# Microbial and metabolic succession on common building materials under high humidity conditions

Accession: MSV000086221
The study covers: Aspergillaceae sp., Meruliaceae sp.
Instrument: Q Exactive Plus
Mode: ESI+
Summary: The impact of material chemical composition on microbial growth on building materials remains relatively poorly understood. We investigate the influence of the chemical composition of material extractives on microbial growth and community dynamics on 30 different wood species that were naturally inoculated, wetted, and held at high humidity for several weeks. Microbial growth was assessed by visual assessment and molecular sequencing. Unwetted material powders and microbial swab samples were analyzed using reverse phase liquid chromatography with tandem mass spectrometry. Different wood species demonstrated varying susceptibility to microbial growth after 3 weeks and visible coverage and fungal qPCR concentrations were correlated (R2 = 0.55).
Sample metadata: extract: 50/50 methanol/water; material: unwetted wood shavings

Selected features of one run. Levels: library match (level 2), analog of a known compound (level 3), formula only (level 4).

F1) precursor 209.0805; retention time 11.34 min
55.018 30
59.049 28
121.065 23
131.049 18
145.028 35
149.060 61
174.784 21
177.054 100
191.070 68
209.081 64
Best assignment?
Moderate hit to Sinapaldehyde, O=CC=Cc1cc(OC)c(O)c(OC)c1; C11H12O4 as [M+H]+. The formula is firmer than the structure. (Benzenoids / Phenols).
Annotated peaks: 55.018: C3H3O+ loss of C8H10O3; 121.065: C8H9O+ loss of C3H4O3; 131.049: C9H7O+ loss of C2H6O3; 145.028: C9H5O2+ loss of C2H8O2; 149.060: C9H9O2+ loss of C2H4O2; 177.054: C10H9O3+ loss of CH4O; 191.070: C11H11O3+ loss of H2O; 209.081: C11H13O4+ precursor

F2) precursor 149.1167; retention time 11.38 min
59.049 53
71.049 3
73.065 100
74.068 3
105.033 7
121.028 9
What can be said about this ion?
Likely formula C7H16O3 ([M+H]+, ion C7H17O3+). Class: Organooxygen compounds.
Annotated peaks: 59.049: C3H7O+ loss of C4H10O2; 73.065: C4H9O+ loss of C3H8O2

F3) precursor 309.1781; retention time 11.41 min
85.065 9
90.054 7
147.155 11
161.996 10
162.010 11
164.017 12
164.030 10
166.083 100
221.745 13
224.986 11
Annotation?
No annotation.

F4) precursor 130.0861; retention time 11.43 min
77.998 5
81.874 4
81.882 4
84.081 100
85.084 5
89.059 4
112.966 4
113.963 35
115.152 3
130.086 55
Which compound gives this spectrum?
Likely formula C6H11NO2 ([M+H]+, ion C6H12NO2+).
Ranked candidates for C6H11NO2 [M+H]+: Pipecolic acid, O=C(O)C1CCCCN1: 0.11; cycloleucine, NC1(C(=O)O)CCCC1: 0.04; other: 0.85
Annotated peaks: 84.081: C5H10N+ loss of CH2O2; 130.086: C6H12NO2+ precursor

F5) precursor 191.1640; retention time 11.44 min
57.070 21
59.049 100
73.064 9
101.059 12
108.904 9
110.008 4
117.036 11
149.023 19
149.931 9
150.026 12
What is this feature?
Likely formula C10H22O3 ([M+H]+, ion C10H23O3+).
Ranked candidates for C10H22O3 [M+H]+: 1-(1-butoxypropan-2-yloxy)propan-2-ol, CCCCOCC(C)OCC(C)O: 0.17; 3-(3-butoxypropoxy)propan-1-ol, CCCCOCCCOCCCO (in silico): 0.03; other: 0.80
Annotated peaks: 57.070: C4H9+ loss of C6H14O3; 59.049: C3H7O+ loss of C7H16O2; 73.064: C4H9O+ loss of C6H14O2; 101.059: C5H9O2+ loss of C5H14O

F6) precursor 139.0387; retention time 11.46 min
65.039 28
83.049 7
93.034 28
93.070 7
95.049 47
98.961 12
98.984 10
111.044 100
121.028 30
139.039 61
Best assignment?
Composition C7H7O3+; not identified further.
Annotated peaks: 65.039: C5H5+ loss of C2H2O3; 83.049: C5H7O+ loss of C2O2; 93.034: C6H5O+ loss of CH2O2; 95.049: C6H7O+ loss of CO2; 111.044: C6H7O2+ loss of CO; 121.028: C7H5O2+ loss of H2O; 139.039: C7H7O3+ precursor

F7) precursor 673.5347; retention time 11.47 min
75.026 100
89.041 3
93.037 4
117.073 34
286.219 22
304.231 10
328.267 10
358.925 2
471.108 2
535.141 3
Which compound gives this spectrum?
No confident match or formula.

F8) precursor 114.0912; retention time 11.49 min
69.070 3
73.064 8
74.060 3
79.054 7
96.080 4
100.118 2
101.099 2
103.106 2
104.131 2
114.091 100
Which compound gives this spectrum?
Composition C6H12NO+; not identified further.
Annotated peaks: 69.070: C5H9+ loss of CH3NO; 73.064: C4H9O+ loss of C2H3N; 74.060: C3H8NO+ loss of C3H4; 79.054: C6H7+ loss of H2O + NH3; 96.080: C6H10N+ loss of H2O; 114.091: C6H12NO+ precursor

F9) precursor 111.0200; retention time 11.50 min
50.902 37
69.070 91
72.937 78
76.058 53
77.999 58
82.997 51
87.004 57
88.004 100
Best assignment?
No confident match or formula.

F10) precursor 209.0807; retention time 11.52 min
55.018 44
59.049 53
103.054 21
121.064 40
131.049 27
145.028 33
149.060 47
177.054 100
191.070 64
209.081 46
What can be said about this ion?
Composition C11H13O4+; not identified further.
Ranked candidates for C11H12O4 [M+H]+: Sinapaldehyde, COc1cc(C=CC=O)cc(OC)c1O: 0.19; Methyl ferulate, COC(=O)C=Cc1ccc(O)c(OC)c1: 0.06; other: 0.75
Annotated peaks: 55.018: C3H3O+ loss of C8H10O3; 59.049: C3H7O+ loss of C8H6O3; 103.054: C8H7+ loss of C3H6O4; 121.064: C8H9O+ loss of C3H4O3; 131.049: C9H7O+ loss of C2H6O3; 145.028: C9H5O2+ loss of C2H8O2; 149.060: C9H9O2+ loss of C2H4O2; 177.054: C10H9O3+ loss of CH4O; 191.070: C11H11O3+ loss of H2O; 209.081: C11H13O4+ precursor

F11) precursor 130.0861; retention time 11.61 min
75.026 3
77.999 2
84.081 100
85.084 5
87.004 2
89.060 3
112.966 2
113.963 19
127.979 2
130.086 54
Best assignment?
Likely formula C6H11NO2 ([M+H]+, ion C6H12NO2+).
Annotated peaks: 84.081: C5H10N+ loss of CH2O2; 130.086: C6H12NO2+ precursor

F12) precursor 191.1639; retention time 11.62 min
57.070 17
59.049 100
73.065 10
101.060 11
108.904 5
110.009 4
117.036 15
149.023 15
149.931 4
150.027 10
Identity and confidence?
Likely formula C10H22O3 ([M+H]+, ion C10H23O3+). Class: Organooxygen compounds.
Ranked candidates for C10H22O3 [M+H]+: 1-(1-butoxypropan-2-yloxy)propan-2-ol, CCCCOCC(C)OCC(C)O: 0.17; 3-(3-butoxypropoxy)propan-1-ol, CCCCOCCCOCCCO (in silico): 0.03; other: 0.80
Annotated peaks: 57.070: C4H9+ loss of C6H14O3; 59.049: C3H7O+ loss of C7H16O2; 73.065: C4H9O+ loss of C6H14O2; 101.060: C5H9O2+ loss of C5H14O

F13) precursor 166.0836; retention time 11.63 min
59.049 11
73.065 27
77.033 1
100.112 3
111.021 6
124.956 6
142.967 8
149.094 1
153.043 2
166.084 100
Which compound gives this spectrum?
Composition C7H13NNaO2+; not identified further. Another ion of the same compound would help confirm this.
Annotated peaks: 59.049: C3H7O+ loss of C4H6NNaO; 73.065: C4H9O+ loss of C3H4NNaO; 166.084: C7H13NNaO2+ precursor

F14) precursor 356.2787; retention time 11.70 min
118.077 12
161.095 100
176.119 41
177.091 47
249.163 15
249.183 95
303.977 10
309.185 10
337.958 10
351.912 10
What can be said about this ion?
Not annotated.

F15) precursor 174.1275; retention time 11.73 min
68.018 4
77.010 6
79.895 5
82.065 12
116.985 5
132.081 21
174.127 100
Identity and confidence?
Likely formula C12H15N ([M+H]+, ion C12H16N+).
Annotated peaks: 82.065: C5H8N+ loss of C7H8; 132.081: C9H10N+ loss of C3H6; 174.127: C12H16N+ precursor

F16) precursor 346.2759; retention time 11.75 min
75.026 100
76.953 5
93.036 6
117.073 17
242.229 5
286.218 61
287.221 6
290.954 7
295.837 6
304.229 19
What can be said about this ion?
Unknown.

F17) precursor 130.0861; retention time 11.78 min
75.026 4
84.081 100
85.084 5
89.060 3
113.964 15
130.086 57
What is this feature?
Likely formula C6H11NO2 ([M+H]+, ion C6H12NO2+).
Annotated peaks: 84.081: C5H10N+ loss of CH2O2; 130.086: C6H12NO2+ precursor

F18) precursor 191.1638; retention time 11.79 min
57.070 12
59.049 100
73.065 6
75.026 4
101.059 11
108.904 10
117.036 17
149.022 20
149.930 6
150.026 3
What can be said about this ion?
Likely formula C10H22O3 ([M+H]+, ion C10H23O3+). Class: Organooxygen compounds.
Ranked candidates for C10H22O3 [M+H]+: 1-(1-butoxypropan-2-yloxy)propan-2-ol, CCCCOCC(C)OCC(C)O: 0.17; 3-(3-butoxypropoxy)propan-1-ol, CCCCOCCCOCCCO (in silico): 0.03; other: 0.80
Annotated peaks: 57.070: C4H9+ loss of C6H14O3; 59.049: C3H7O+ loss of C7H16O2; 73.065: C4H9O+ loss of C6H14O2; 101.059: C5H9O2+ loss of C5H14O

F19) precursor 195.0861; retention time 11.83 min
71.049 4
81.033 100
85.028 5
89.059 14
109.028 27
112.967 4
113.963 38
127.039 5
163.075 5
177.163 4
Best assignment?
Likely formula C7H14O6 ([M+H]+, ion C7H15O6+).
Ranked candidates for C7H14O6 [M+H]+: Quebrachitol, COC1C(O)C(O)C(O)C(O)C1O: 0.20; other: 0.80
Annotated peaks: 81.033: C5H5O+ loss of C2H10O5; 85.028: C4H5O2+ loss of C3H10O4; 89.059: C4H9O2+ loss of C3H6O4; 109.028: C6H5O2+ loss of CH10O4; 127.039: C6H7O3+ loss of CH8O3

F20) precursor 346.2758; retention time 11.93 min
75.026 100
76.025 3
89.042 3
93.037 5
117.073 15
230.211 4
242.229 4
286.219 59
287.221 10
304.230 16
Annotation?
Unassigned.

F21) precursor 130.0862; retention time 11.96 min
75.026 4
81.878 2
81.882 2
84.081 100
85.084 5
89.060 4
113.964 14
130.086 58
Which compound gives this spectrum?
Likely formula C6H11NO2 ([M+H]+, ion C6H12NO2+).
Annotated peaks: 84.081: C5H10N+ loss of CH2O2; 130.086: C6H12NO2+ precursor

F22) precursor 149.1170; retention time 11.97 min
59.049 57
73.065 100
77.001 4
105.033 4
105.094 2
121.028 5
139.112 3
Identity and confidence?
Likely formula C7H16O3 ([M+H]+, ion C7H17O3+).
Ranked candidates for C7H16O3 [M+H]+: 1-(1-methoxypropan-2-yloxy)propan-2-ol, COCC(C)OCC(C)O: 0.21; 2-(2-methoxypropoxy)propan-1-ol, COC(C)COC(C)CO: 0.03; other: 0.76
Annotated peaks: 59.049: C3H7O+ loss of C4H10O2; 73.065: C4H9O+ loss of C3H8O2

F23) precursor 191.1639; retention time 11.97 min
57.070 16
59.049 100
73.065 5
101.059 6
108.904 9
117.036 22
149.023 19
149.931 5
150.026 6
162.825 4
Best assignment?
Likely formula C10H22O3 ([M+H]+, ion C10H23O3+). Class: Organooxygen compounds.
Ranked candidates for C10H22O3 [M+H]+: 1-(1-butoxypropan-2-yloxy)propan-2-ol, CCCCOCC(C)OCC(C)O: 0.17; 3-(3-butoxypropoxy)propan-1-ol, CCCCOCCCOCCCO (in silico): 0.03; other: 0.80
Annotated peaks: 57.070: C4H9+ loss of C6H14O3; 59.049: C3H7O+ loss of C7H16O2; 73.065: C4H9O+ loss of C6H14O2; 101.059: C5H9O2+ loss of C5H14O

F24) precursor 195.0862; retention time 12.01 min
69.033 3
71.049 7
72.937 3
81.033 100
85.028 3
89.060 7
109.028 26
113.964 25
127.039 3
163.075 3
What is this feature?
Likely formula C7H14O6 ([M+H]+, ion C7H15O6+).
Ranked candidates for C7H14O6 [M+H]+: Quebrachitol, COC1C(O)C(O)C(O)C(O)C1O: 0.20; other: 0.80
Annotated peaks: 71.049: C4H7O+ loss of C3H8O5; 81.033: C5H5O+ loss of C2H10O5; 89.060: C4H9O2+ loss of C3H6O4; 109.028: C6H5O2+ loss of CH10O4

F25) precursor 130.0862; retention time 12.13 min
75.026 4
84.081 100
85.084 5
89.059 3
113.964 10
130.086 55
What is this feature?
Likely formula C6H11NO2 ([M+H]+, ion C6H12NO2+).
Annotated peaks: 84.081: C5H10N+ loss of CH2O2; 130.086: C6H12NO2+ precursor

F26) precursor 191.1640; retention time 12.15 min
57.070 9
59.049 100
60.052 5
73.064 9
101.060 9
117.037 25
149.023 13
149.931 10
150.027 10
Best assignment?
Likely formula C10H22O3 ([M+H]+, ion C10H23O3+). Class: Organooxygen compounds.
Ranked candidates for C10H22O3 [M+H]+: 1-(1-butoxypropan-2-yloxy)propan-2-ol, CCCCOCC(C)OCC(C)O: 0.17; 3-(3-butoxypropoxy)propan-1-ol, CCCCOCCCOCCCO (in silico): 0.03; other: 0.80
Annotated peaks: 57.070: C4H9+ loss of C6H14O3; 59.049: C3H7O+ loss of C7H16O2; 73.064: C4H9O+ loss of C6H14O2; 101.060: C5H9O2+ loss of C5H14O

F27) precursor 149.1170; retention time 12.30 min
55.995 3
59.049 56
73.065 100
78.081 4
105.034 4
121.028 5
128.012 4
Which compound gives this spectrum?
Likely formula C7H16O3 ([M+H]+, ion C7H17O3+). Class: Organooxygen compounds.
Ranked candidates for C7H16O3 [M+H]+: 1-(1-methoxypropan-2-yloxy)propan-2-ol, COCC(C)OCC(C)O: 0.21; 2-(2-methoxypropoxy)propan-1-ol, COC(C)COC(C)CO: 0.03; other: 0.76
Annotated peaks: 59.049: C3H7O+ loss of C4H10O2; 73.065: C4H9O+ loss of C3H8O2

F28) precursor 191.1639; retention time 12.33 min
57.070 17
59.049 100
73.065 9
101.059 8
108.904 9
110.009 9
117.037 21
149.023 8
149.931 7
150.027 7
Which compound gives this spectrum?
Likely formula C10H22O3 ([M+H]+, ion C10H23O3+). Class: Organooxygen compounds.
Ranked candidates for C10H22O3 [M+H]+: 1-(1-butoxypropan-2-yloxy)propan-2-ol, CCCCOCC(C)OCC(C)O: 0.17; 3-(3-butoxypropoxy)propan-1-ol, CCCCOCCCOCCCO (in silico): 0.03; other: 0.80
Annotated peaks: 57.070: C4H9+ loss of C6H14O3; 59.049: C3H7O+ loss of C7H16O2; 73.065: C4H9O+ loss of C6H14O2; 101.059: C5H9O2+ loss of C5H14O

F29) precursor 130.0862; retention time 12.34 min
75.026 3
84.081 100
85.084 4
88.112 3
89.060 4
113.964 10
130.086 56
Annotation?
Likely formula C6H11NO2 ([M+H]+, ion C6H12NO2+).
Annotated peaks: 84.081: C5H10N+ loss of CH2O2; 89.060: C4H9O2+ loss of C2H3N; 130.086: C6H12NO2+ precursor

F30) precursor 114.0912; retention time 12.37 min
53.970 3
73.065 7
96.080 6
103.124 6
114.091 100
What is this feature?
Composition C6H12NO+; not identified further.
Annotated peaks: 73.065: C4H9O+ loss of C2H3N; 96.080: C6H10N+ loss of H2O; 114.091: C6H12NO+ precursor

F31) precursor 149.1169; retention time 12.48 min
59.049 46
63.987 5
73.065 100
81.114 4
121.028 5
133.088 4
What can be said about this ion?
Likely formula C7H16O3 ([M+H]+, ion C7H17O3+). Class: Organooxygen compounds.
Ranked candidates for C7H16O3 [M+H]+: 1-(1-methoxypropan-2-yloxy)propan-2-ol, COCC(C)OCC(C)O: 0.21; 2-(2-methoxypropoxy)propan-1-ol, COC(C)COC(C)CO: 0.03; other: 0.76
Annotated peaks: 59.049: C3H7O+ loss of C4H10O2; 73.065: C4H9O+ loss of C3H8O2

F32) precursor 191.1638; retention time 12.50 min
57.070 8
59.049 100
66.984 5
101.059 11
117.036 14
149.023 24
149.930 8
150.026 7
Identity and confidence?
Likely formula C10H22O3 ([M+H]+, ion C10H23O3+). Class: Organooxygen compounds.
Ranked candidates for C10H22O3 [M+H]+: 1-(1-butoxypropan-2-yloxy)propan-2-ol, CCCCOCC(C)OCC(C)O: 0.17; 3-(3-butoxypropoxy)propan-1-ol, CCCCOCCCOCCCO (in silico): 0.03; other: 0.80
Annotated peaks: 57.070: C4H9+ loss of C6H14O3; 59.049: C3H7O+ loss of C7H16O2; 101.059: C5H9O2+ loss of C5H14O

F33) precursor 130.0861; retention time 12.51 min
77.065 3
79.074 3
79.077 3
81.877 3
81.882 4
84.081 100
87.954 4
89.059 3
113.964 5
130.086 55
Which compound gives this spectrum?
Likely formula C6H11NO2 ([M+H]+, ion C6H12NO2+). Class: Carboxylic acids and derivatives.
Annotated peaks: 84.081: C5H10N+ loss of CH2O2; 130.086: C6H12NO2+ precursor

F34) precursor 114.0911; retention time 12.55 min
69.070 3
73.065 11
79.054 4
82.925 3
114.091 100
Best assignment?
Composition C6H12NO+; not identified further.
Annotated peaks: 69.070: C5H9+ loss of CH3NO; 73.065: C4H9O+ loss of C2H3N; 79.054: C6H7+ loss of H2O + NH3; 114.091: C6H12NO+ precursor

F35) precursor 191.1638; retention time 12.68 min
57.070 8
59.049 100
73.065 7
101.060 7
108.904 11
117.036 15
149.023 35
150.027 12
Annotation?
Likely formula C10H22O3 ([M+H]+, ion C10H23O3+).
Ranked candidates for C10H22O3 [M+H]+: 1-(1-butoxypropan-2-yloxy)propan-2-ol, CCCCOCC(C)OCC(C)O: 0.17; 3-(3-butoxypropoxy)propan-1-ol, CCCCOCCCOCCCO (in silico): 0.03; other: 0.80
Annotated peaks: 57.070: C4H9+ loss of C6H14O3; 59.049: C3H7O+ loss of C7H16O2; 73.065: C4H9O+ loss of C6H14O2; 101.060: C5H9O2+ loss of C5H14O

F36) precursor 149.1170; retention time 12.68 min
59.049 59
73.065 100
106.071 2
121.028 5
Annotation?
Likely formula C7H16O3 ([M+H]+, ion C7H17O3+). Class: Organooxygen compounds.
Ranked candidates for C7H16O3 [M+H]+: 1-(1-methoxypropan-2-yloxy)propan-2-ol, COCC(C)OCC(C)O: 0.21; 2-(2-methoxypropoxy)propan-1-ol, COC(C)COC(C)CO: 0.03; other: 0.76
Annotated peaks: 59.049: C3H7O+ loss of C4H10O2; 73.065: C4H9O+ loss of C3H8O2

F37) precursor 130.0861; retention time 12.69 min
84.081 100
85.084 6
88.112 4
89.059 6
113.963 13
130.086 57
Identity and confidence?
Likely formula C6H11NO2 ([M+H]+, ion C6H12NO2+).
Annotated peaks: 84.081: C5H10N+ loss of CH2O2; 89.059: C4H9O2+ loss of C2H3N; 130.086: C6H12NO2+ precursor

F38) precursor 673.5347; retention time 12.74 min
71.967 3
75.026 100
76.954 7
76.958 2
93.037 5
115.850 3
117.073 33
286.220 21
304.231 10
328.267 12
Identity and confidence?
Not annotated.
